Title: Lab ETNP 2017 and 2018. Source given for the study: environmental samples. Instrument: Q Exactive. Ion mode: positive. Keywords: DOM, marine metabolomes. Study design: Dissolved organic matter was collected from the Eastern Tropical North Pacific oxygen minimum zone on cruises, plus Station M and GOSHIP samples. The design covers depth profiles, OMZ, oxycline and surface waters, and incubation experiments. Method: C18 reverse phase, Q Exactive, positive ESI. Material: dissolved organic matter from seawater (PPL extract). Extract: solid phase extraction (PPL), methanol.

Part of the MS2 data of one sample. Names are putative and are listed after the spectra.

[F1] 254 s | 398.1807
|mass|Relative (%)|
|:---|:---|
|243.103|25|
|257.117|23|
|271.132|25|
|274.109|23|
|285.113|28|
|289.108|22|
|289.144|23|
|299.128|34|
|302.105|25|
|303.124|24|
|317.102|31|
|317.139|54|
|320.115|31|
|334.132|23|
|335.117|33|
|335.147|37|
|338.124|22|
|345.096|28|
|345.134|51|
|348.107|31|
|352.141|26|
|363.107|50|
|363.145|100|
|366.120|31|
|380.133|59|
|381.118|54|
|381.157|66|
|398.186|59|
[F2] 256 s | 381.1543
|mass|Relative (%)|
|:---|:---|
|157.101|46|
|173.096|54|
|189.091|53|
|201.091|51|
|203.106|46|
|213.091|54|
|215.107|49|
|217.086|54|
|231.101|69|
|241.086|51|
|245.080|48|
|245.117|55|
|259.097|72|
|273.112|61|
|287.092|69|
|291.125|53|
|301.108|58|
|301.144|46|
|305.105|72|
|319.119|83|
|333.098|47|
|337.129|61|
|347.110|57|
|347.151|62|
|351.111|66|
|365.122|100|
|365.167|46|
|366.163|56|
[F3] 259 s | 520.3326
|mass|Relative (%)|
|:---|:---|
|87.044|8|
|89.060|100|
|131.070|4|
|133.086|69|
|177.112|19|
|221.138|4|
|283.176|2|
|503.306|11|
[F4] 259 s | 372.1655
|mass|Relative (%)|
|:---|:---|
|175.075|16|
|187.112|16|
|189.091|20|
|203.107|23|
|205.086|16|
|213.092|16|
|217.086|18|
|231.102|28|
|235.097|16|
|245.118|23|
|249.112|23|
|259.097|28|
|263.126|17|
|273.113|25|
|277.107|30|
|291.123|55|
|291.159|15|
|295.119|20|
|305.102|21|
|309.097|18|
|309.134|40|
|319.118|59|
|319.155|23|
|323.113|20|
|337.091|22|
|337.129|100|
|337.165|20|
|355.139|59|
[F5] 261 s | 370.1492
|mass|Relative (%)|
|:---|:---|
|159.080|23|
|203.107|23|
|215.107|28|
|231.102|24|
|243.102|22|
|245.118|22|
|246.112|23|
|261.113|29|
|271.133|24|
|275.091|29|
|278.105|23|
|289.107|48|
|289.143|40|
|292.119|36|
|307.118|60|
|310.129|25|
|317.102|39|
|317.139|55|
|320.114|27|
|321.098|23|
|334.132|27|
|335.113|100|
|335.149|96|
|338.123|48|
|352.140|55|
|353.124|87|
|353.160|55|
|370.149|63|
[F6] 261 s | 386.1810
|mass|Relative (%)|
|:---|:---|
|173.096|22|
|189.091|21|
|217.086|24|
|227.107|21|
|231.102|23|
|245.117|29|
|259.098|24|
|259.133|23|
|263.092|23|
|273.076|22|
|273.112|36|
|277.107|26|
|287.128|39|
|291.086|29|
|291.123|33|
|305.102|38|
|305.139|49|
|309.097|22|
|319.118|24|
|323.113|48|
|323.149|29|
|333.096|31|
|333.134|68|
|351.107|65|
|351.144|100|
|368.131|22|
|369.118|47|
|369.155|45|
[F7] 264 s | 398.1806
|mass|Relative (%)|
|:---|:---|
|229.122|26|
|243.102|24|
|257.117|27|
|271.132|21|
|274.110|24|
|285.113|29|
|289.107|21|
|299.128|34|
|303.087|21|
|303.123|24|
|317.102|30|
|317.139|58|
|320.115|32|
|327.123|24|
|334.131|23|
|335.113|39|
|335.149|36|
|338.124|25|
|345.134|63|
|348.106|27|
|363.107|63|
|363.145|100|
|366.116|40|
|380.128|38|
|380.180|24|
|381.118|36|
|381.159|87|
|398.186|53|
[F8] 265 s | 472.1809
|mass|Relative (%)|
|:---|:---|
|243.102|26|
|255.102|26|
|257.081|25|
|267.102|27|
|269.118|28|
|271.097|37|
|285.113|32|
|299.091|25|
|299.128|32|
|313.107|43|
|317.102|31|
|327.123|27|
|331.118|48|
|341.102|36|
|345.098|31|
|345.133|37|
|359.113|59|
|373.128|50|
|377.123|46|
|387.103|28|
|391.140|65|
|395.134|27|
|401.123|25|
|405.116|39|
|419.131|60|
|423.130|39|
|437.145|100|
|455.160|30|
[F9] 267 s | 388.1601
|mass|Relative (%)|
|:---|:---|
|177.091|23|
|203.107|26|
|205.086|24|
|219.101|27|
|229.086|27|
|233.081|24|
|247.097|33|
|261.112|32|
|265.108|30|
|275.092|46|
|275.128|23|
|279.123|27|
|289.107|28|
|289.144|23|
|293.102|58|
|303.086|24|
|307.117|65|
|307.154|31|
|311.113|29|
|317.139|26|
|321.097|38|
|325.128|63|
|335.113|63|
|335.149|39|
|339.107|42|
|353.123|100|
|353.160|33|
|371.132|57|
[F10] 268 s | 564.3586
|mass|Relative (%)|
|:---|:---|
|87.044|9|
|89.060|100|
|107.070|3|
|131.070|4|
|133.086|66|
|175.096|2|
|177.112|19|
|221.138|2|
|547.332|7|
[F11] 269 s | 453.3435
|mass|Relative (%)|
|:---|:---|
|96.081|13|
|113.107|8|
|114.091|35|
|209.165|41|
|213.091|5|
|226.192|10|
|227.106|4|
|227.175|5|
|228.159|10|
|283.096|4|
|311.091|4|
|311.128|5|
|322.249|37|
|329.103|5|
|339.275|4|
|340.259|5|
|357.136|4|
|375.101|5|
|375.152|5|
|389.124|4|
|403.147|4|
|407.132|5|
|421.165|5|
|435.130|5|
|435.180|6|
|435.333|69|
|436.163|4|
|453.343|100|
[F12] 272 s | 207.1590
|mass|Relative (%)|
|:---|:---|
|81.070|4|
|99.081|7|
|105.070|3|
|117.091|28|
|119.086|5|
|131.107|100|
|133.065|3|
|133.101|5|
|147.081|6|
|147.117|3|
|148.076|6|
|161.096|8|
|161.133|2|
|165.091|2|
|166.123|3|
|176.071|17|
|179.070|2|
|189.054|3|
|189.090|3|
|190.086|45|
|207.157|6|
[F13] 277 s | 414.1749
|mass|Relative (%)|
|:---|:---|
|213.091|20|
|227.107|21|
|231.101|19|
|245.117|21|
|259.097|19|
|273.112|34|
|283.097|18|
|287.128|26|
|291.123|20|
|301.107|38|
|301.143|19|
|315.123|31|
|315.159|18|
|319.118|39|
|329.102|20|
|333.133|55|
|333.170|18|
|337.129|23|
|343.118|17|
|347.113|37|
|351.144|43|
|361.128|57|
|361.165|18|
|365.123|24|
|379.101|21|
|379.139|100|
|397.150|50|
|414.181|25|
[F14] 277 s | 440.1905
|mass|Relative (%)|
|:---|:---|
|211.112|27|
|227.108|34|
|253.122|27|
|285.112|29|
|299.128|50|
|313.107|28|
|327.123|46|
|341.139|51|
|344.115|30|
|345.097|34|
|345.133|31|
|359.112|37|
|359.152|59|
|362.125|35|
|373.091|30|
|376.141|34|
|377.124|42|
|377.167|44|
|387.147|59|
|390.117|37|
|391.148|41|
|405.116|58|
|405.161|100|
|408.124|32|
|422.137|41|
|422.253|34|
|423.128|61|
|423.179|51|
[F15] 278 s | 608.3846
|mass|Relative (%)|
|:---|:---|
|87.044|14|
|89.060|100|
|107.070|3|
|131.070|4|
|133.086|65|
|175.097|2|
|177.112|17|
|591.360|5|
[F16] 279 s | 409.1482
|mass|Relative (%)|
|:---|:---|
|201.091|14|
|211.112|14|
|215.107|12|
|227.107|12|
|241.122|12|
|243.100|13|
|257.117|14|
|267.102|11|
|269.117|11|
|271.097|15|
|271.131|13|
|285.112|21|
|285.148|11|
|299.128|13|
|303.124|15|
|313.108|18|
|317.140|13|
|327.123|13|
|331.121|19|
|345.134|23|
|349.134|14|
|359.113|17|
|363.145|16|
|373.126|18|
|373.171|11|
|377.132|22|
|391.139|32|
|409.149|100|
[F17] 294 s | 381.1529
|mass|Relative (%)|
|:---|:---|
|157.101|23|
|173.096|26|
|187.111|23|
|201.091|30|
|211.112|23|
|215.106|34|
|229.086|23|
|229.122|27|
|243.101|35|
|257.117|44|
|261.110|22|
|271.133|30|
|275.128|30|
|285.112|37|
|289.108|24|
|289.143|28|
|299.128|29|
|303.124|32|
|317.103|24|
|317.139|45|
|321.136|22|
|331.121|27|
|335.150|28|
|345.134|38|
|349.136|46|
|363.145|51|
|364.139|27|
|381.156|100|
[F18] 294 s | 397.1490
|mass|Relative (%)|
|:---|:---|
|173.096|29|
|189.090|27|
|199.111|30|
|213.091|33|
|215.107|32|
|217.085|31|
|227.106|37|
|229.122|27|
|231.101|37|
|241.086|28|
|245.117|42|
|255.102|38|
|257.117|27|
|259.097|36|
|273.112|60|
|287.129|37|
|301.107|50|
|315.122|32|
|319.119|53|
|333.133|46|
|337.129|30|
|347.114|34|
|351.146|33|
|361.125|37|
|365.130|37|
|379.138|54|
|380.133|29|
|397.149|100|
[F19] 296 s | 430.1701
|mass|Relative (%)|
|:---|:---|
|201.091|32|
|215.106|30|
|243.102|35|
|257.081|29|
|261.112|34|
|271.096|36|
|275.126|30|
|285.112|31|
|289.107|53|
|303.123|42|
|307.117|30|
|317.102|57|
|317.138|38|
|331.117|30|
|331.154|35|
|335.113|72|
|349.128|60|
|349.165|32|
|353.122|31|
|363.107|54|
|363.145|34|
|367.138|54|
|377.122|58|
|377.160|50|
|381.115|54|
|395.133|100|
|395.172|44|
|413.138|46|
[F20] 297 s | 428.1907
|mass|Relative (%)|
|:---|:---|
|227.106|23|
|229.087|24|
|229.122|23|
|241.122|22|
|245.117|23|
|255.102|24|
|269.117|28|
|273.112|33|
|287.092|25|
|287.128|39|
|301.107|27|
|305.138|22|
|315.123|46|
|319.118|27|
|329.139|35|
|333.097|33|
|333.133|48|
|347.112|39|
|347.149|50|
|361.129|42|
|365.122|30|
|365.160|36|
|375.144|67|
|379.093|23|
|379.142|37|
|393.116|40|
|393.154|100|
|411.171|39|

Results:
F1 (398.1807): No annotation.
F2 (381.1543): Ion C19H25O8+, likely [M+H]+ of C19H24O8; structure open.
Peak assignments: 365.122 = C18H21O8+ (CH4 lost); 337.129 = C17H21O7+ (C2H4O lost); 333.098 = C17H17O7+ (C2H8O lost); 301.144 = C18H21O4+ (CH4O4 lost); 273.112 = C16H17O4+; 259.097 = C15H15O4+; 245.117 = C15H17O3+; 245.080 = C14H13O4+; 231.101 = C14H15O3+; 217.086 = C13H13O3+; 215.107 = C14H15O2+; 213.091 = C14H13O2+; 203.106 = C13H15O2+; 201.091 = C13H13O2+; 189.091 = C12H13O2+; 173.096 = C12H13O+; 157.101 = C12H13+
F3 (520.3326): [M+NH4]+ of C22H46O12. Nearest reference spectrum undecaethylene glycol, OCCOCCOCCOCCOCCOCCOCCOCCOCCOCCOCCO; the fit is partial, so an isomer is as likely. (Organic oxygen compounds > Organooxygen compounds).
Peak assignments: 503.306 = C22H47O12+ (NH3 lost); 221.138 = C10H21O5+; 177.112 = C8H17O4+; 133.086 = C6H13O3+; 131.070 = C6H11O3+; 89.060 = C4H9O2+; 87.044 = C4H7O2+
F4 (372.1655): Ion C17H26NO8+, likely [M+NH4]+ of C17H22O8; structure open.
Peak assignments: 355.139 = C17H23O8+ (NH3 lost); 337.129 = C17H21O7+ (H2O + NH3 lost); 323.113 = C16H19O7+ (CH7NO lost); 319.118 = C17H19O6+ (2 H2O + NH3 lost); 309.134 = C16H21O6+ (CH5NO2 lost); 309.097 = C15H17O7+ (C2H9NO lost); 305.102 = C16H17O6+ (CH9NO2 lost); 295.119 = C15H19O6+ (C2H7NO2 lost); 291.123 = C16H19O5+ (CH7NO3 lost); 277.107 = C15H17O5+ (C2H9NO3 lost); 273.113 = C16H17O4+ (CH9NO4 lost); 259.097 = C15H15O4+; 249.112 = C14H17O4+; 245.118 = C15H17O3+; 235.097 = C13H15O4+; 231.102 = C14H15O3+; 213.092 = C14H13O2+; 205.086 = C12H13O3+; 203.107 = C13H15O2+; 189.091 = C12H13O2+; 187.112 = C13H15O+; 175.075 = C11H11O2+
F5 (370.1492): Ion formula C17H24NO8+; adduct and structure open.
Peak assignments: 370.149 = precursor; 353.124 = C17H21O8+ (NH3 lost); 352.140 = C17H22NO7+ (H2O lost); 338.123 = C16H20NO7+ (CH4O lost); 335.113 = C17H19O7+ (H2O + NH3 lost); 317.102 = C17H17O6+ (2 H2O + NH3 lost); 310.129 = C15H20NO6+ (C2H4O2 lost); 307.118 = C16H19O6+ (CH5NO2 lost); 292.119 = C15H18NO5+ (C2H6O3 lost); 289.107 = C16H17O5+ (CH7NO3 lost); 275.091 = C15H15O5+ (C2H9NO3 lost); 261.113 = C15H17O4+; 246.112 = C14H16NO3+; 245.118 = C15H17O3+; 243.102 = C15H15O3+; 231.102 = C14H15O3+; 215.107 = C14H15O2+; 203.107 = C13H15O2+; 159.080 = C11H11O+
F6 (386.1810): Ion C18H28NO8+, likely [M+NH4]+ of C18H24O8; structure open.
Peak assignments: 369.155 = C18H25O8+ (NH3 lost); 351.144 = C18H23O7+ (H2O + NH3 lost); 333.134 = C18H21O6+ (2 H2O + NH3 lost); 323.149 = C17H23O6+ (CH5NO2 lost); 323.113 = C16H19O7+ (C2H9NO lost); 319.118 = C17H19O6+ (CH9NO2 lost); 309.097 = C15H17O7+ (C3H11NO lost); 305.139 = C17H21O5+ (CH7NO3 lost); 305.102 = C16H17O6+ (C2H11NO2 lost); 291.123 = C16H19O5+ (C2H9NO3 lost); 291.086 = C15H15O6+ (C3H13NO2 lost); 287.128 = C17H19O4+ (CH9NO4 lost); 277.107 = C15H17O5+; 273.112 = C16H17O4+; 273.076 = C15H13O5+; 259.133 = C16H19O3+; 259.098 = C15H15O4+; 245.117 = C15H17O3+; 227.107 = C15H15O2+; 189.091 = C12H13O2+; 173.096 = C12H13O+
F7 (398.1806): No confident match or formula.
F8 (472.1809): Ion C21H30NO11+, likely [M+NH4]+ of C21H26O11; structure open.
Peak assignments: 437.145 = C21H25O10+ (H2O + NH3 lost); 423.130 = C20H23O10+ (CH7NO lost); 401.123 = C21H21O8+ (H9NO3 lost); 395.134 = C19H23O9+ (C2H7NO2 lost); 391.140 = C20H23O8+ (CH7NO3 lost); 377.123 = C19H21O8+ (C2H9NO3 lost); 373.128 = C20H21O7+ (CH9NO4 lost); 359.113 = C19H19O7+; 345.133 = C19H21O6+; 345.098 = C18H17O7+; 341.102 = C19H17O6+; 331.118 = C18H19O6+; 327.123 = C19H19O5+; 313.107 = C18H17O5+; 299.128 = C18H19O4+; 257.081 = C15H13O4+; 255.102 = C16H15O3+; 243.102 = C15H15O3+
F9 (388.1601): Ion C17H26NO9+, likely [M+NH4]+ of C17H22O9; structure open. Likely class: Prenol lipids.
Peak assignments: 353.123 = C17H21O8+ (H2O + NH3 lost); 339.107 = C16H19O8+ (CH7NO lost); 335.113 = C17H19O7+ (2 H2O + NH3 lost); 325.128 = C16H21O7+ (CH5NO2 lost); 321.097 = C16H17O7+ (CH9NO2 lost); 311.113 = C15H19O7+ (C2H7NO2 lost); 307.117 = C16H19O6+ (CH7NO3 lost); 303.086 = C16H15O6+ (CH11NO3 lost); 293.102 = C15H17O6+ (C2H9NO3 lost); 289.107 = C16H17O5+ (CH9NO4 lost); 279.123 = C15H19O5+; 275.128 = C16H19O4+; 275.092 = C15H15O5+; 265.108 = C14H17O5+; 261.112 = C15H17O4+; 247.097 = C14H15O4+; 229.086 = C14H13O3+; 219.101 = C13H15O3+; 205.086 = C12H13O3+; 203.107 = C13H15O2+; 177.091 = C11H13O2+
F10 (564.3586): Level 2: dodecaethylene glycol | C24H50O13 | [M+NH4]+ | OCCOCCOCCOCCOCCOCCOCCOCCOCCOCCOCCOCCO Stereochemistry is not determined.
Peak assignments: 547.332 = C24H51O13+ (NH3 lost); 221.138 = C10H21O5+ from *CCOCCOCCOCCOCCO; 177.112 = C8H17O4+ from *CCOCCOCCOCCO; 175.096 = C8H15O4+; 133.086 = C6H13O3+ from *CCOCCOCCO; 131.070 = C6H11O3+; 89.060 = C4H9O2+ from *CCOCCO; 87.044 = C4H7O2+
F11 (453.3435): Ion formula C24H45N4O4+; adduct and structure open. Likely class: Lactams.
Peak assignments: 453.343 = precursor; 435.333 = C24H43N4O3+ (H2O lost); 340.259 = C18H34N3O3+; 339.275 = C18H35N4O2+; 322.249 = C18H32N3O2+; 228.159 = C12H22NO3+; 227.175 = C12H23N2O2+; 227.106 = C15H15O2+; 226.192 = C12H24N3O+; 213.091 = C14H13O2+; 209.165 = C12H21N2O+; 114.091 = C6H12NO+; 113.107 = C6H13N2+; 96.081 = C6H10N+
F12 (207.1590): Ion C10H23O4+, likely [M+H]+ of C10H22O4; structure open. Likely class: Organooxygen compounds.
Peak assignments: 207.157 = precursor; 131.107 = C7H15O2+ (C3H8O2 lost); 119.086 = C9H11+ (CH12O4 lost); 117.091 = C6H13O2+ (C4H10O2 lost); 99.081 = C6H11O+
F13 (414.1749): Ion C19H28NO9+, likely [M+NH4]+ of C19H24O9; structure open.
Peak assignments: 414.181 = precursor; 397.150 = C19H25O9+ (NH3 lost); 379.139 = C19H23O8+ (H2O + NH3 lost); 365.123 = C18H21O8+ (CH7NO lost); 361.128 = C19H21O7+ (2 H2O + NH3 lost); 351.144 = C18H23O7+ (CH5NO2 lost); 347.113 = C18H19O7+ (CH9NO2 lost); 343.118 = C19H19O6+ (H9NO3 lost); 333.133 = C18H21O6+ (CH7NO3 lost); 329.102 = C18H17O6+ (CH11NO3 lost); 319.118 = C17H19O6+ (C2H9NO3 lost); 315.123 = C18H19O5+ (CH9NO4 lost); 301.143 = C18H21O4+; 301.107 = C17H17O5+; 291.123 = C16H19O5+; 287.128 = C17H19O4+; 283.097 = C17H15O4+; 273.112 = C16H17O4+; 245.117 = C15H17O3+; 231.101 = C14H15O3+; 227.107 = C15H15O2+; 213.091 = C14H13O2+
F14 (440.1905): Unassigned.
F15 (608.3846): C26H54O14, seen as [M+NH4]+; assigned to HO-PEG13-OH, OCCOCCOCCOCCOCCOCCOCCOCCOCCOCCOCCOCCOCCO.
Peak assignments: 591.360 = C26H55O14+ (NH3 lost); 177.112 = C8H17O4+ from *CCOCCOCCOCCO; 133.086 = C6H13O3+ from *CCOCCOCCO; 89.060 = C4H9O2+ from *CCOCCO; 87.044 = C4H7O2+
Candidates for C26H54O14 [M+NH4]+, with the chance of each: 0.97 HO-PEG13-OH, OCCOCCOCCOCCOCCOCCOCCOCCOCCOCCOCCOCCOCCO; 0.03 not listed
F16 (409.1482): Ion C20H25O9+, likely [M+H]+ of C20H24O9; structure open.
Peak assignments: 409.149 = precursor; 391.139 = C20H23O8+ (H2O lost); 359.113 = C19H19O7+ (CH6O2 lost); 345.134 = C19H21O6+ (CH2O2 + H2O lost); 327.123 = C19H19O5+ (CH6O4 lost); 313.108 = C18H17O5+ (C2H8O4 lost); 299.128 = C18H19O4+; 285.148 = C18H21O3+; 285.112 = C17H17O4+; 271.097 = C16H15O4+; 269.117 = C17H17O3+; 267.102 = C17H15O3+; 257.117 = C16H17O3+; 241.122 = C16H17O2+; 227.107 = C15H15O2+; 215.107 = C14H15O2+; 211.112 = C15H15O+; 201.091 = C13H13O2+
F17 (381.1529): Ion C19H25O8+, likely [M+H]+ of C19H24O8; structure open.
Peak assignments: 381.156 = precursor; 363.145 = C19H23O7+ (H2O lost); 345.134 = C19H21O6+ (2 H2O lost); 317.139 = C18H21O5+ (CH2O2 + H2O lost); 317.103 = C17H17O6+ (C2H8O2 lost); 303.124 = C17H19O5+ (C2H6O3 lost); 299.128 = C18H19O4+ (CH6O4 lost); 289.143 = C17H21O4+ (C2H4O4 lost); 289.108 = C16H17O5+ (C3H8O3 lost); 285.112 = C17H17O4+ (C2H8O4 lost); 275.128 = C16H19O4+; 271.133 = C17H19O3+; 257.117 = C16H17O3+; 243.101 = C15H15O3+; 229.122 = C15H17O2+; 229.086 = C14H13O3+; 215.106 = C14H15O2+; 211.112 = C15H15O+; 201.091 = C13H13O2+; 187.111 = C13H15O+; 173.096 = C12H13O+; 157.101 = C12H13+
F18 (397.1490): Ion formula C19H25O9+; adduct and structure open.
Peak assignments: 397.149 = precursor; 379.138 = C19H23O8+ (H2O lost); 347.114 = C18H19O7+ (CH6O2 lost); 337.129 = C17H21O7+ (C2H4O2 lost); 333.133 = C18H21O6+ (CH2O2 + H2O lost); 319.119 = C17H19O6+ (C2H6O3 lost); 315.122 = C18H19O5+ (CH6O4 lost); 301.107 = C17H17O5+ (C2H8O4 lost); 287.129 = C17H19O4+; 273.112 = C16H17O4+; 259.097 = C15H15O4+; 257.117 = C16H17O3+; 255.102 = C16H15O3+; 245.117 = C15H17O3+; 231.101 = C14H15O3+; 229.122 = C15H17O2+; 227.106 = C15H15O2+; 217.085 = C13H13O3+; 215.107 = C14H15O2+; 213.091 = C14H13O2+; 199.111 = C14H15O+; 189.090 = C12H13O2+; 173.096 = C12H13O+
F19 (430.1701): Ion formula C19H28NO10+; adduct and structure open.
Peak assignments: 395.133 = C19H23O9+ (H2O + NH3 lost); 367.138 = C18H23O8+ (CH5NO2 lost); 363.107 = C18H19O8+ (CH9NO2 lost); 353.122 = C17H21O8+ (C2H7NO2 lost); 349.128 = C18H21O7+ (CH7NO3 lost); 335.113 = C17H19O7+ (C2H9NO3 lost); 331.117 = C18H19O6+ (CH9NO4 lost); 317.138 = C18H21O5+; 317.102 = C17H17O6+; 307.117 = C16H19O6+; 303.123 = C17H19O5+; 289.107 = C16H17O5+; 285.112 = C17H17O4+; 271.096 = C16H15O4+; 261.112 = C15H17O4+; 215.106 = C14H15O2+; 201.091 = C13H13O2+
F20 (428.1907): Ion C20H30NO9+, likely [M+NH4]+ of C20H26O9; structure open.
Peak assignments: 393.154 = C20H25O8+ (H2O + NH3 lost); 375.144 = C20H23O7+ (2 H2O + NH3 lost); 365.160 = C19H25O7+ (CH5NO2 lost); 365.122 = C18H21O8+ (C2H9NO lost); 361.129 = C19H21O7+ (CH9NO2 lost); 347.149 = C19H23O6+ (CH7NO3 lost); 347.112 = C18H19O7+ (C2H11NO2 lost); 333.133 = C18H21O6+ (C2H9NO3 lost); 333.097 = C17H17O7+ (C3H13NO2 lost); 329.139 = C19H21O5+ (CH9NO4 lost); 319.118 = C17H19O6+; 315.123 = C18H19O5+; 305.138 = C17H21O5+; 301.107 = C17H17O5+; 287.128 = C17H19O4+; 269.117 = C17H17O3+; 245.117 = C15H17O3+; 229.122 = C15H17O2+; 229.087 = C14H13O3+; 227.106 = C15H15O2+
